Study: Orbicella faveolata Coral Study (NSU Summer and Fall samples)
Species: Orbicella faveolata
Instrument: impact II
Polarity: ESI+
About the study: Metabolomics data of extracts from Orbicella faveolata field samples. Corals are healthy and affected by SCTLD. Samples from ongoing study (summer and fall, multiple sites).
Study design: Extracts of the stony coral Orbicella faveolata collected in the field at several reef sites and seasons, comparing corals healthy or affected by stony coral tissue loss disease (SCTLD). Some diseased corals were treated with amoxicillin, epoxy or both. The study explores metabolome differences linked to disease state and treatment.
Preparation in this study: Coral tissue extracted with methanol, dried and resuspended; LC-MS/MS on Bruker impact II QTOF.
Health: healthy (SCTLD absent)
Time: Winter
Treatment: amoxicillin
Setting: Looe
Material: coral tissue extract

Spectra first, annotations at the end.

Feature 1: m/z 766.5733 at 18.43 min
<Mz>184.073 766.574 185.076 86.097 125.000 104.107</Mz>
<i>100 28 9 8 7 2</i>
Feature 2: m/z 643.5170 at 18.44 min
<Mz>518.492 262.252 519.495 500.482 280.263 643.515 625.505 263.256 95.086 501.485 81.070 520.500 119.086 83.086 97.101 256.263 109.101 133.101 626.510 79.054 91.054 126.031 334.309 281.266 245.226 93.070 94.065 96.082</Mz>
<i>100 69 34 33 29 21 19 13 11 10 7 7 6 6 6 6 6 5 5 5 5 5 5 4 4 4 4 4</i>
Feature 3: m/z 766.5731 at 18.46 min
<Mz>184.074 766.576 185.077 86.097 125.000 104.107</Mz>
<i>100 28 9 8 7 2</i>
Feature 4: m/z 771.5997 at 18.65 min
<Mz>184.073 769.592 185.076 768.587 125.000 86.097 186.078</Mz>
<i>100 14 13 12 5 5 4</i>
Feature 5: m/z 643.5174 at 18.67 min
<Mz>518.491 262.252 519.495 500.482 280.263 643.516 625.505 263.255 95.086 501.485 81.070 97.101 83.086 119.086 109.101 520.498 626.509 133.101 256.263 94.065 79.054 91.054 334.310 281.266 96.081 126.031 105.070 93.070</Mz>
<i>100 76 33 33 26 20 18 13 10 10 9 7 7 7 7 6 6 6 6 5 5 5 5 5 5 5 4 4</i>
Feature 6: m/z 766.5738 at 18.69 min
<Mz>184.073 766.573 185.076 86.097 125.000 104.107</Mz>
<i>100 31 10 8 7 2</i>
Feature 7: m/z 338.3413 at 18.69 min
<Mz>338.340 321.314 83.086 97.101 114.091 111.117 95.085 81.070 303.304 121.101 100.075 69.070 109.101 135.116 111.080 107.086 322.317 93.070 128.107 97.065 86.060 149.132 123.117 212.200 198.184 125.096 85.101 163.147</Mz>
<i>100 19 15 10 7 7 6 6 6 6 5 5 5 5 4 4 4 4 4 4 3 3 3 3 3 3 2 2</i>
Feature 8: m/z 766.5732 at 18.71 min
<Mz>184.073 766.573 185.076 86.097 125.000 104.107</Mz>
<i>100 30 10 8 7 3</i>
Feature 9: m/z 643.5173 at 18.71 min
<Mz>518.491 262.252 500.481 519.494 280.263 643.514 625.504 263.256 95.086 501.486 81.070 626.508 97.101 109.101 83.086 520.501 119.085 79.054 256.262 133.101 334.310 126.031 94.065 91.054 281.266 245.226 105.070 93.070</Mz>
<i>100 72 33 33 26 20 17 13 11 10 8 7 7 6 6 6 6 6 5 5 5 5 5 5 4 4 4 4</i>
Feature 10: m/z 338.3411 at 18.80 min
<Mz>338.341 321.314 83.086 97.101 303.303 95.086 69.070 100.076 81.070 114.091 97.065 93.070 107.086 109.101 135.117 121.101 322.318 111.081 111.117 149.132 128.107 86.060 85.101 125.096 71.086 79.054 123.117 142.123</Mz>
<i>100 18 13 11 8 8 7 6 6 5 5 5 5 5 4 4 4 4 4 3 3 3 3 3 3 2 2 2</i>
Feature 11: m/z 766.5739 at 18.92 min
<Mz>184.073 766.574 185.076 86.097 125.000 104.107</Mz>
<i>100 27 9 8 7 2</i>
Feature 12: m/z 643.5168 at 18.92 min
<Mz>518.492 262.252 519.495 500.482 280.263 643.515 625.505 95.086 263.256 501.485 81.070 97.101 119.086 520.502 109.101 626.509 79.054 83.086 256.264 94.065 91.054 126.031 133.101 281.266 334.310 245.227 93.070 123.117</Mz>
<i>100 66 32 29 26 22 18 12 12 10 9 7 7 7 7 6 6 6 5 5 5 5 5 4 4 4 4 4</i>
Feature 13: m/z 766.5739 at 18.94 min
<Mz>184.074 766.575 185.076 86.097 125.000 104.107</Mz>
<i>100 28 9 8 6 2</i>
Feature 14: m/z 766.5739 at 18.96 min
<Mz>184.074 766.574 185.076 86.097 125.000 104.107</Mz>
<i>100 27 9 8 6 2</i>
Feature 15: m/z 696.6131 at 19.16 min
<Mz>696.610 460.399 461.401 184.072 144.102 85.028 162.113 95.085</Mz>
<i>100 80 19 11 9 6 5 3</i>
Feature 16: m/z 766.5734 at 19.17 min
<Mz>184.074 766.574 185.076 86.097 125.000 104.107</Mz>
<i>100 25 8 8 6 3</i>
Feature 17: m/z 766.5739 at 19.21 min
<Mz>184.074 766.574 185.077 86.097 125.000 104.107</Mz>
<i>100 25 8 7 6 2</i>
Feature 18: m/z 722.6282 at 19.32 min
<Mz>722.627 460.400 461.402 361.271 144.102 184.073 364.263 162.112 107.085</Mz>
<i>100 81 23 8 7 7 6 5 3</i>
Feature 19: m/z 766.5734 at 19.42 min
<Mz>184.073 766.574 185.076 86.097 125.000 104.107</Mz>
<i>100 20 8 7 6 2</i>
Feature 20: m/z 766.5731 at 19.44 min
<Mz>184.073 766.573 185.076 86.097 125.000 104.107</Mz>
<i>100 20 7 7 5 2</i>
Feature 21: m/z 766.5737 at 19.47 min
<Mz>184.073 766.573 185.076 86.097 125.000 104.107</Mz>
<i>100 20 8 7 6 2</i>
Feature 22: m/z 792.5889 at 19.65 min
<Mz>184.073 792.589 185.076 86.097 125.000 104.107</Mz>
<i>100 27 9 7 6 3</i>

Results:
1 (766.5733): ether phosphatidylcholine; PC O-36:5; C44H80NO7P; [M+H]+.
Assigned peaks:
- 86.097 = C5H12N+
- 125.000 = C2H6O4P+
- 766.574 = C44H81NO7P+ precursor
2 (643.5170): Ion C36H72N2O5P+, likely [M+H]+ of C36H71N2O5P; structure open. Estimated probability 0.70.
Possible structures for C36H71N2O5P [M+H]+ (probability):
- CCCCCCCCCC=CCCC=CC(O)C(COP(=O)(O)CCN)NC(=O)CCCCCCCCCCCCCCC, p=0.56
- something else, p=0.44
Assigned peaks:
- 79.054 = C6H7+
- 81.070 = C6H9+
- 83.086 = C6H11+
- 91.054 = C7H7+
- 93.070 = C7H9+
- 95.086 = C7H11+
- 97.101 = C7H13+
- 109.101 = C8H13+
- 119.086 = C9H11+
- 126.031 = C2H9NO3P+
- 133.101 = C10H13+
- 245.226 = C18H29+
- 256.263 = C16H34NO+
- 262.252 = C18H32N+
- 280.263 = C18H34NO+
- 334.309 = C22H40NO+
- 500.482 = C34H62NO+ (C2H10NO4P lost)
- 518.492 = C34H64NO2+ (C2H8NO3P lost)
- 625.505 = C36H70N2O4P+ (H2O lost)
- 643.515 = C36H72N2O5P+ precursor
3 (766.5731): [M+H]+ of PC O-36:5, C44H80NO7P (rule-based lipid annotation).
Assigned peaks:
- 86.097 = C5H12N+
- 125.000 = C2H6O4P+
- 766.576 = C44H81NO7P+ precursor
4 (771.5997): Unknown.
5 (643.5174): Ion C36H72N2O5P+, likely [M+H]+ of C36H71N2O5P; structure open. Estimated probability 0.70.
Possible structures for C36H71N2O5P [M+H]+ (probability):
- CCCCCCCCCC=CCCC=CC(O)C(COP(=O)(O)CCN)NC(=O)CCCCCCCCCCCCCCC, p=0.56
- something else, p=0.44
Assigned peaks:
- 79.054 = C6H7+
- 81.070 = C6H9+
- 83.086 = C6H11+
- 91.054 = C7H7+
- 94.065 = C6H8N+
- 95.086 = C7H11+
- 96.081 = C6H10N+
- 97.101 = C7H13+
- 109.101 = C8H13+
- 119.086 = C9H11+
- 126.031 = C2H9NO3P+
- 133.101 = C10H13+
- 256.263 = C16H34NO+
- 262.252 = C18H32N+
- 280.263 = C18H34NO+
- 334.310 = C22H40NO+
- 500.482 = C34H62NO+ (C2H10NO4P lost)
- 518.491 = C34H64NO2+ (C2H8NO3P lost)
- 625.505 = C36H70N2O4P+ (H2O lost)
- 643.516 = C36H72N2O5P+ precursor
6 (766.5738): Level 3: PC O-36:5 | C44H80NO7P | [M+H]+.
Assigned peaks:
- 86.097 = C5H12N+
- 125.000 = C2H6O4P+
- 766.573 = C44H81NO7P+ precursor
7 (338.3413): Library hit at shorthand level: FA 22:1 amide | C22H43NO | [M+H]+. Compound class: fatty acid amide.
Assigned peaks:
- 69.070 = C5H9+
- 81.070 = C6H9+
- 83.086 = C6H11+
- 85.101 = C6H13+
- 86.060 = C4H8NO+
- 93.070 = C7H9+
- 95.085 = C7H11+
- 97.065 = C6H9O+
- 97.101 = C7H13+
- 100.075 = C5H10NO+
- 107.086 = C8H11+
- 109.101 = C8H13+
- 111.080 = C7H11O+
- 111.117 = C8H15+
- 114.091 = C6H12NO+
- 121.101 = C9H13+
- 123.117 = C9H15+
- 125.096 = C8H13O+
- 128.107 = C7H14NO+
- 135.116 = C10H15+
- 149.132 = C11H17+ (C11H27NO lost)
- 163.147 = C12H19+ (C10H25NO lost)
- 212.200 = C13H26NO+ (C9H18 lost)
- 303.304 = C22H39+ (H2O + NH3 lost)
- 321.314 = C22H41O+ (NH3 lost)
- 338.340 = C22H44NO+ precursor
8 (766.5732): [M+H]+ of PC O-36:5, C44H80NO7P (rule-based lipid annotation).
Assigned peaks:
- 86.097 = C5H12N+
- 125.000 = C2H6O4P+
- 766.573 = C44H81NO7P+ precursor
9 (643.5173): Ion C36H72N2O5P+, likely [M+H]+ of C36H71N2O5P; structure open. Estimated probability 0.70.
Possible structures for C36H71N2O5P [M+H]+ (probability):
- CCCCCCCCCC=CCCC=CC(O)C(COP(=O)(O)CCN)NC(=O)CCCCCCCCCCCCCCC, p=0.56
- something else, p=0.44
Assigned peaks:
- 79.054 = C6H7+
- 81.070 = C6H9+
- 83.086 = C6H11+
- 91.054 = C7H7+
- 94.065 = C6H8N+
- 95.086 = C7H11+
- 97.101 = C7H13+
- 109.101 = C8H13+
- 119.085 = C9H11+
- 126.031 = C2H9NO3P+
- 133.101 = C10H13+
- 256.262 = C16H34NO+
- 262.252 = C18H32N+
- 280.263 = C18H34NO+
- 334.310 = C22H40NO+
- 500.481 = C34H62NO+ (C2H10NO4P lost)
- 518.491 = C34H64NO2+ (C2H8NO3P lost)
- 643.514 = C36H72N2O5P+ precursor
10 (338.3411): C22H43NO, seen as [M+H]+: FA 22:1 amide. Class: fatty acid amide.
Assigned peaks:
- 81.070 = C6H9+
- 83.086 = C6H11+
- 85.101 = C6H13+
- 86.060 = C4H8NO+
- 93.070 = C7H9+
- 95.086 = C7H11+
- 97.065 = C6H9O+
- 97.101 = C7H13+
- 100.076 = C5H10NO+
- 107.086 = C8H11+
- 109.101 = C8H13+
- 111.081 = C7H11O+
- 111.117 = C8H15+
- 114.091 = C6H12NO+
- 121.101 = C9H13+
- 123.117 = C9H15+
- 125.096 = C8H13O+
- 128.107 = C7H14NO+
- 135.117 = C10H15+
- 142.123 = C8H16NO+ (C14H28 lost)
- 149.132 = C11H17+ (C11H27NO lost)
- 303.303 = C22H39+ (H2O + NH3 lost)
- 321.314 = C22H41O+ (NH3 lost)
- 338.341 = C22H44NO+ precursor
11 (766.5739): Level 3: PC O-36:5 | C44H80NO7P | [M+H]+. Only the total of carbons and double bonds is known.
Assigned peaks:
- 86.097 = C5H12N+
- 125.000 = C2H6O4P+
- 766.574 = C44H81NO7P+ precursor
12 (643.5168): Ion C36H72N2O5P+, likely [M+H]+ of C36H71N2O5P; structure open.
Possible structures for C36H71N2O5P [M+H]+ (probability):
- CCCCCCCCCC=CCCC=CC(O)C(COP(=O)(O)CCN)NC(=O)CCCCCCCCCCCCCCC, p=0.56
- something else, p=0.44
Assigned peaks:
- 79.054 = C6H7+
- 81.070 = C6H9+
- 83.086 = C6H11+
- 91.054 = C7H7+
- 94.065 = C6H8N+
- 95.086 = C7H11+
- 97.101 = C7H13+
- 109.101 = C8H13+
- 119.086 = C9H11+
- 126.031 = C2H9NO3P+
- 133.101 = C10H13+
- 245.227 = C18H29+
- 256.264 = C16H34NO+
- 262.252 = C18H32N+
- 280.263 = C18H34NO+
- 334.310 = C22H40NO+
- 500.482 = C34H62NO+ (C2H10NO4P lost)
- 518.492 = C34H64NO2+ (C2H8NO3P lost)
- 625.505 = C36H70N2O4P+ (H2O lost)
- 643.515 = C36H72N2O5P+ precursor
13 (766.5739): Lipid: PC O-36:5 (C44H80NO7P, [M+H]+).
Assigned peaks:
- 86.097 = C5H12N+
- 125.000 = C2H6O4P+
- 766.575 = C44H81NO7P+ precursor
14 (766.5739): [M+H]+ of PC O-36:5, C44H80NO7P (rule-based lipid annotation).
Assigned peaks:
- 86.097 = C5H12N+
- 125.000 = C2H6O4P+
- 766.574 = C44H81NO7P+ precursor
15 (696.6131): The ion is best explained as C42H82NO6+.
Assigned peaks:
- 85.028 = C4H5O2+
- 95.085 = C7H11+
- 162.113 = C7H16NO3+
- 460.399 = C26H54NO5+
- 696.610 = C42H82NO6+ precursor
16 (766.5734): [M+H]+ of PC O-36:5, C44H80NO7P (rule-based lipid annotation).
Assigned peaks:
- 86.097 = C5H12N+
- 125.000 = C2H6O4P+
- 766.574 = C44H81NO7P+ precursor
17 (766.5739): Level 3: PC O-36:5 | C44H80NO7P | [M+H]+.
Assigned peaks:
- 86.097 = C5H12N+
- 125.000 = C2H6O4P+
- 766.574 = C44H81NO7P+ precursor
18 (722.6282): Not annotated.
19 (766.5734): Lipid: PC O-36:5 (C44H80NO7P, [M+H]+).
Assigned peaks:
- 86.097 = C5H12N+
- 125.000 = C2H6O4P+
- 766.574 = C44H81NO7P+ precursor
20 (766.5731): ether phosphatidylcholine; PC O-36:5; C44H80NO7P; [M+H]+.
Assigned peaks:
- 86.097 = C5H12N+
- 125.000 = C2H6O4P+
- 766.573 = C44H81NO7P+ precursor
21 (766.5737): ether phosphatidylcholine; PC O-36:5; C44H80NO7P; [M+H]+.
Assigned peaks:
- 86.097 = C5H12N+
- 125.000 = C2H6O4P+
- 766.573 = C44H81NO7P+ precursor
22 (792.5889): ether phosphatidylcholine; PC O-38:6; C46H82NO7P; [M+H]+.
Assigned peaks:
- 86.097 = C5H12N+
- 125.000 = C2H6O4P+
- 792.589 = C46H83NO7P+ precursor
